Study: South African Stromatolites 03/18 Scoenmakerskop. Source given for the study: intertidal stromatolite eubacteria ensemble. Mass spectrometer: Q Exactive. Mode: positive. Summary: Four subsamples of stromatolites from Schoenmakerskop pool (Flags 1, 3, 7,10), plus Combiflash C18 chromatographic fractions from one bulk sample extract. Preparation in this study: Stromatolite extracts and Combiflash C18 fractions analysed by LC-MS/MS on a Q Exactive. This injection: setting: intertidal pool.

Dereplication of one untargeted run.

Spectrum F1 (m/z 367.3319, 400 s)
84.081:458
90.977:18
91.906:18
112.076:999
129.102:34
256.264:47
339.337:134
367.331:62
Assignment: Ion formula probably C22H43N2O2+.
Peaks:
84.081 = C5H10N+
112.076 = C6H10NO+
256.264 = C16H34NO+
339.337 = C21H43N2O+
367.331 = C22H43N2O2+ (precursor)
Ranked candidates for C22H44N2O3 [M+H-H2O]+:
Lys-C16:0, CCCCCCCCCCCCCCCC(=O)NC(CCCCN)C(=O)O: 0.20
none of these: 0.80

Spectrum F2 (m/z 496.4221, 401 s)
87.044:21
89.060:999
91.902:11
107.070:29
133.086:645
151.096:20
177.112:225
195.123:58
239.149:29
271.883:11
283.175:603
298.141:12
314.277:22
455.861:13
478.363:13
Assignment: Likely formula C26H54O7 ([M+NH4]+, ion C26H58NO7+). Likely class: Organooxygen compounds.
Peaks:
195.123 = C8H19O5+
283.175 = C12H27O7+
Ranked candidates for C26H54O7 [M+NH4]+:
3,6,9,12,15,18-Hexaoxadotriacontan-1-ol, CCCCCCCCCCCCCCOCCOCCOCCOCCOCCOCCO: 0.30
CCCCCCCCCCCCC(C)OCCOCCOCCOCCOCCOCCO (in silico): 0.07
none of these: 0.63

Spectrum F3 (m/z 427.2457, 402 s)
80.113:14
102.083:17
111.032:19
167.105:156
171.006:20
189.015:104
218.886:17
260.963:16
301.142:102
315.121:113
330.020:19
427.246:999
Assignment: Likely formula C24H36O5 ([M+Na]+, ion C24H36NaO5+). Likely class: Benzene and substituted derivatives.
Peaks:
167.105 = C8H16NaO2+
189.015 = C8H6NaO4+
301.142 = C16H22NaO4+
315.121 = C16H20NaO5+
427.246 = C24H36NaO5+ (precursor)
Ranked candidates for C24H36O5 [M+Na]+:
CCCCC(CC)COC(=O)c1ccccc1C(=O)OCC(CC)CCC(C)=O (in silico): 0.08
2-O-octanoyl 1-O-octyl benzene-1,2-dicarboxylate, CCCCCCCCOC(=O)c1ccccc1C(=O)OC(=O)CCCCCCC: 0.05
none of these: 0.87

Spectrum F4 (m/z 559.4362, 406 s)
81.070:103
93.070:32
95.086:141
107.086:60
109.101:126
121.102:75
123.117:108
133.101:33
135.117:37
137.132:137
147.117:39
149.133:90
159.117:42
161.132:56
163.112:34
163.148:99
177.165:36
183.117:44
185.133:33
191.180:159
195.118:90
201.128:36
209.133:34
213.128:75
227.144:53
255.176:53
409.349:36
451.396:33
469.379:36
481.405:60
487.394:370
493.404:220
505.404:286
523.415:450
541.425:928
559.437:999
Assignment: The ion is C35H59O5+.
Peaks:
81.070 = C6H9+
95.086 = C7H11+
107.086 = C8H11+
109.101 = C8H13+
121.102 = C9H13+
123.117 = C9H15+
135.117 = C10H15+
137.132 = C10H17+
147.117 = C11H15+
149.133 = C11H17+
159.117 = C12H15+
161.132 = C12H17+
163.148 = C12H19+
183.117 = C14H15+
191.180 = C14H23+
195.118 = C15H15+
213.128 = C15H17O+
227.144 = C16H19O+
255.176 = C18H23O+
481.405 = C33H53O2+
487.394 = C35H51O+
493.404 = C34H53O2+
505.404 = C35H53O2+
523.415 = C35H55O3+
541.425 = C35H57O4+
559.437 = C35H59O5+ (precursor)

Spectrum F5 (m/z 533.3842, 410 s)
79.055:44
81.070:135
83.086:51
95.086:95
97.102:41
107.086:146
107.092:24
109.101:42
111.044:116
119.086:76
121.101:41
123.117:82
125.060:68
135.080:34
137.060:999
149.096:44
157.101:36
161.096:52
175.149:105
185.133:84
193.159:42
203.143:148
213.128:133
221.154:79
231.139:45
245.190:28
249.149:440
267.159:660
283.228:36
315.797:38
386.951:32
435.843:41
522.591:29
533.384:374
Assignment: The ion is C32H53O6+.
Peaks:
79.055 = C6H7+
81.070 = C6H9+
83.086 = C6H11+
95.086 = C7H11+
97.102 = C7H13+
107.086 = C8H11+
109.101 = C8H13+
111.044 = C6H7O2+
119.086 = C9H11+
121.101 = C9H13+
123.117 = C9H15+
125.060 = C7H9O2+
137.060 = C8H9O2+
149.096 = C10H13O+
161.096 = C11H13O+
175.149 = C13H19+
185.133 = C14H17+
193.159 = C13H21O+
203.143 = C14H19O+
213.128 = C15H17O+
221.154 = C14H21O2+
231.139 = C15H19O2+
249.149 = C15H21O3+
267.159 = C15H23O4+
533.384 = C32H53O6+ (precursor)

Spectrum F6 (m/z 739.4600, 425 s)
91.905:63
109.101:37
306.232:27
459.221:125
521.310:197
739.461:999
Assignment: Unassigned.

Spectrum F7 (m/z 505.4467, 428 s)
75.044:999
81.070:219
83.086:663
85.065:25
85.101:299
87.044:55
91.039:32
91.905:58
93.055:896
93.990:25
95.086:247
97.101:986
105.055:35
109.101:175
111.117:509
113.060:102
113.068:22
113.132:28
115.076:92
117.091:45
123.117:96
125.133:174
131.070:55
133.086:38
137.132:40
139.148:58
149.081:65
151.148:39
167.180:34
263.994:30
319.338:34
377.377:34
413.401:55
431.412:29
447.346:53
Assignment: The ion is C29H61O6+. This ion alone may not settle the call.
Peaks:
75.044 = C3H7O2+
81.070 = C6H9+
83.086 = C6H11+
85.101 = C6H13+
87.044 = C4H7O2+
93.055 = C3H9O3+
95.086 = C7H11+
97.101 = C7H13+
109.101 = C8H13+
111.117 = C8H15+
113.060 = C6H9O2+
115.076 = C6H11O2+
117.091 = C6H13O2+
123.117 = C9H15+
125.133 = C9H17+
131.070 = C6H11O3+
139.148 = C10H19+
149.081 = C6H13O4+

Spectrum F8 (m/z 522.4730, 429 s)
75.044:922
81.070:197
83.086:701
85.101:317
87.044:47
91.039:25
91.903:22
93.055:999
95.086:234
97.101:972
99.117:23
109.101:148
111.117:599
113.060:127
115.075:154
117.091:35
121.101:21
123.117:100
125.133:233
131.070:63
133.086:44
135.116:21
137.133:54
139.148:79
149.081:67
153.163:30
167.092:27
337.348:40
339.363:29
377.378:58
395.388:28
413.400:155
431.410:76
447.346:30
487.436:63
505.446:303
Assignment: Likely formula C29H60O6 ([M+NH4]+, ion C29H64NO6+).
Peaks:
75.044 = C3H7O2+
81.070 = C6H9+
83.086 = C6H11+
85.101 = C6H13+
87.044 = C4H7O2+
93.055 = C3H9O3+
95.086 = C7H11+
97.101 = C7H13+
109.101 = C8H13+
111.117 = C8H15+
113.060 = C6H9O2+
115.075 = C6H11O2+
123.117 = C9H15+
125.133 = C9H17+
131.070 = C6H11O3+
137.133 = C10H17+
139.148 = C10H19+
149.081 = C6H13O4+
377.378 = C26H49O+
413.400 = C26H53O3+
431.410 = C26H55O4+
487.436 = C29H59O5+
505.446 = C29H61O6+

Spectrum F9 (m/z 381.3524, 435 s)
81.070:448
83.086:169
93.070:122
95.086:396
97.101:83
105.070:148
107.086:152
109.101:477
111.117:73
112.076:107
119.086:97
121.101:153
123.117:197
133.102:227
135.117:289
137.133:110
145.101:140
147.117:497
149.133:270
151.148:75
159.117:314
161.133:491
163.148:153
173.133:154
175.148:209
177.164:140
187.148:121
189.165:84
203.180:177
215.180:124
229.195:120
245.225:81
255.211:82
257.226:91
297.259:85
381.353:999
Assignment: The ion is C28H45+. Likely class: Steroids and steroid derivatives.
Peaks:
81.070 = C6H9+
83.086 = C6H11+
93.070 = C7H9+
95.086 = C7H11+
97.101 = C7H13+
105.070 = C8H9+
107.086 = C8H11+
109.101 = C8H13+
111.117 = C8H15+
119.086 = C9H11+
121.101 = C9H13+
123.117 = C9H15+
133.102 = C10H13+
135.117 = C10H15+
137.133 = C10H17+
145.101 = C11H13+
147.117 = C11H15+
149.133 = C11H17+
151.148 = C11H19+
159.117 = C12H15+
161.133 = C12H17+
163.148 = C12H19+
173.133 = C13H17+
175.148 = C13H19+
177.164 = C13H21+
187.148 = C14H19+
189.165 = C14H21+
203.180 = C15H23+
215.180 = C16H23+
229.195 = C17H25+
255.211 = C19H27+
257.226 = C19H29+
381.353 = C28H45+ (precursor)

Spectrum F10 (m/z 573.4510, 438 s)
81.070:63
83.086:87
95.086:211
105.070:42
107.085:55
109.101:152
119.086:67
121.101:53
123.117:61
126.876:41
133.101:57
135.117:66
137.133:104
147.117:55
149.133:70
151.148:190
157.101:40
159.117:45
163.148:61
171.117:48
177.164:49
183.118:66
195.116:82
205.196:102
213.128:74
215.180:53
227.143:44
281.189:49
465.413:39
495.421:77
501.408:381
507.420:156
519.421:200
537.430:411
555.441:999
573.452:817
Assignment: The ion is C36H61O5+.
Peaks:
81.070 = C6H9+
83.086 = C6H11+
95.086 = C7H11+
105.070 = C8H9+
107.085 = C8H11+
109.101 = C8H13+
119.086 = C9H11+
121.101 = C9H13+
123.117 = C9H15+
133.101 = C10H13+
135.117 = C10H15+
137.133 = C10H17+
147.117 = C11H15+
149.133 = C11H17+
151.148 = C11H19+
159.117 = C12H15+
163.148 = C12H19+
171.117 = C13H15+
177.164 = C13H21+
183.118 = C14H15+
195.116 = C15H15+
205.196 = C15H25+
213.128 = C15H17O+
215.180 = C16H23+
227.143 = C16H19O+
281.189 = C20H25O+
495.421 = C34H55O2+
501.408 = C36H53O+
507.420 = C35H55O2+
519.421 = C36H55O2+
537.430 = C36H57O3+
555.441 = C36H59O4+
573.452 = C36H61O5+ (precursor)

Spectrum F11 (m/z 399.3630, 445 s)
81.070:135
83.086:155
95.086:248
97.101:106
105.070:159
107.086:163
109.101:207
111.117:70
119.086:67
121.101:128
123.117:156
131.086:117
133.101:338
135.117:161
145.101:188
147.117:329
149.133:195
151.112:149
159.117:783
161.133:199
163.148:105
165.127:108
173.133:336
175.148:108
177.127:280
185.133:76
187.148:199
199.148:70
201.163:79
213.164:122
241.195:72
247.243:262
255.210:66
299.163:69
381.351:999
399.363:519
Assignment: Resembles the [M+H-H2O]+ spectrum of 7alpha-Hydroxycholesterol (CC(C)CCCC(C)C1CCC2C3C(O)C=C4CC(O)CCC4(C)C3CCC12C, m/z 385.3465); the precursor differs by +CH2. That gives C28H47O+. Reads as one more CH2 (methylated form or homolog). The formula is firmer than the structure.
Peaks:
81.070 = C6H9+
83.086 = C6H11+
95.086 = C7H11+
97.101 = C7H13+
105.070 = C8H9+
107.086 = C8H11+
109.101 = C8H13+
111.117 = C8H15+
119.086 = C9H11+
121.101 = C9H13+
123.117 = C9H15+
131.086 = C10H11+
133.101 = C10H13+
135.117 = C10H15+
145.101 = C11H13+
147.117 = C11H15+
149.133 = C11H17+
159.117 = C12H15+
161.133 = C12H17+
163.148 = C12H19+
165.127 = C11H17O+
173.133 = C13H17+
175.148 = C13H19+
177.127 = C12H17O+
185.133 = C14H17+
187.148 = C14H19+
199.148 = C15H19+
213.164 = C16H21+
241.195 = C18H25+
247.243 = C18H31+
255.210 = C19H27+
381.351 = C28H45+
399.363 = C28H47O+ (precursor)

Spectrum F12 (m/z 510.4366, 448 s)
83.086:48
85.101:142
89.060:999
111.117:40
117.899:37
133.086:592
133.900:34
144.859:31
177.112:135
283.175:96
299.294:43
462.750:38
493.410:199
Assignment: Likely formula C27H56O7 ([M+NH4]+, ion C27H60NO7+). Likely class: Organooxygen compounds.
Peaks:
83.086 = C6H11+
85.101 = C6H13+
111.117 = C8H15+
283.175 = C12H27O7+
493.410 = C27H57O7+
Ranked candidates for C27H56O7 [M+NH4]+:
CCCCCCCCCCCCCCCOCCOCCOCCOCCOCCOCCO: 0.50
none of these: 0.50

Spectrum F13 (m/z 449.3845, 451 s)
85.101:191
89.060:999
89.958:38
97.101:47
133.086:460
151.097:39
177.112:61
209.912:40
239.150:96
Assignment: The ion is C25H53O6+. Likely class: Organooxygen compounds.
Peaks:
85.101 = C6H13+
97.101 = C7H13+
239.150 = C10H23O6+

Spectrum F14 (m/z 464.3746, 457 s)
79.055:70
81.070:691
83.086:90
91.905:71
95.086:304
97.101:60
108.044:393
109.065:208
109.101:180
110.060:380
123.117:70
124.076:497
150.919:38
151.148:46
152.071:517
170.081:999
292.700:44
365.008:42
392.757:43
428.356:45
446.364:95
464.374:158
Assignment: Ion formula probably C28H50NO4+.
Peaks:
79.055 = C6H7+
81.070 = C6H9+
83.086 = C6H11+
95.086 = C7H11+
97.101 = C7H13+
108.044 = C6H6NO+
109.065 = C7H9O+
109.101 = C8H13+
110.060 = C6H8NO+
123.117 = C9H15+
124.076 = C7H10NO+
151.148 = C11H19+
152.071 = C8H10NO2+
170.081 = C8H12NO3+
446.364 = C28H48NO3+
464.374 = C28H50NO4+ (precursor)

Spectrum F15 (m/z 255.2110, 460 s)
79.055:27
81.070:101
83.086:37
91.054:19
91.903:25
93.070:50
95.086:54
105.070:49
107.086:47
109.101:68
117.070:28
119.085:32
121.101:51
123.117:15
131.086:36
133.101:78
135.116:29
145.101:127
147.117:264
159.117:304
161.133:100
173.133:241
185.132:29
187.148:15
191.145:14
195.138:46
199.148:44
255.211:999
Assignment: The ion is C19H27+. Likely class: Steroids and steroid derivatives.
Peaks:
79.055 = C6H7+
81.070 = C6H9+
83.086 = C6H11+
91.054 = C7H7+
93.070 = C7H9+
95.086 = C7H11+
105.070 = C8H9+
107.086 = C8H11+
109.101 = C8H13+
117.070 = C9H9+
119.085 = C9H11+
121.101 = C9H13+
123.117 = C9H15+
131.086 = C10H11+
133.101 = C10H13+
135.116 = C10H15+
145.101 = C11H13+
147.117 = C11H15+
159.117 = C12H15+
161.133 = C12H17+
173.133 = C13H17+
185.132 = C14H17+
187.148 = C14H19+
199.148 = C15H19+
255.211 = C19H27+ (precursor)

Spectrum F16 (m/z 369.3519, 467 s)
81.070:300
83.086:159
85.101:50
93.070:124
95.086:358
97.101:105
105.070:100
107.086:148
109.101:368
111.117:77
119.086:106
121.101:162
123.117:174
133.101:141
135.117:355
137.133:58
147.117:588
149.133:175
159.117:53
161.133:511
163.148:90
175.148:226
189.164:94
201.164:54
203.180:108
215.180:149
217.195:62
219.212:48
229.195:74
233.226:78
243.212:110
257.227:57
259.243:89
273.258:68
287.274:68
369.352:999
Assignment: The ion is C27H45+. Likely class: Steroids and steroid derivatives.
Peaks:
81.070 = C6H9+
83.086 = C6H11+
85.101 = C6H13+
93.070 = C7H9+
95.086 = C7H11+
97.101 = C7H13+
105.070 = C8H9+
107.086 = C8H11+
109.101 = C8H13+
111.117 = C8H15+
119.086 = C9H11+
121.101 = C9H13+
123.117 = C9H15+
133.101 = C10H13+
135.117 = C10H15+
137.133 = C10H17+
147.117 = C11H15+
149.133 = C11H17+
159.117 = C12H15+
161.133 = C12H17+
163.148 = C12H19+
175.148 = C13H19+
189.164 = C14H21+
201.164 = C15H21+
203.180 = C15H23+
215.180 = C16H23+
217.195 = C16H25+
219.212 = C16H27+
229.195 = C17H25+
233.226 = C17H29+
243.212 = C18H27+
257.227 = C19H29+
259.243 = C19H31+
273.258 = C20H33+
287.274 = C21H35+
369.352 = C27H45+ (precursor)

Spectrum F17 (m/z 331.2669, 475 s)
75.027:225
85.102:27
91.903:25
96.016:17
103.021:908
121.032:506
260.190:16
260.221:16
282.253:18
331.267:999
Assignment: Likely formula C19H38O2S ([M+H]+, ion C19H39O2S+).
Peaks:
75.027 = C3H7S+
103.021 = C4H7OS+
121.032 = C4H9O2S+
331.267 = C19H39O2S+ (precursor)
Ranked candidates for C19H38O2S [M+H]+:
pentadecyl 3-methylsulfanylpropanoate, CCCCCCCCCCCCCCCOC(=O)CCSC: 0.30
CCCCCCCCCCCCCCCOC(=O)CCCS (in silico): 0.07
none of these: 0.63

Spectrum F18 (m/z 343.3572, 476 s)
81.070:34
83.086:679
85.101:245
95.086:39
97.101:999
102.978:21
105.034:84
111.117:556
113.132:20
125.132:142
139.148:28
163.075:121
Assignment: Likely formula C22H46O2 ([M+H]+, ion C22H47O2+). Likely class: Fatty Acyls.
Peaks:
83.086 = C6H11+
85.101 = C6H13+
97.101 = C7H13+
111.117 = C8H15+
125.132 = C9H17+
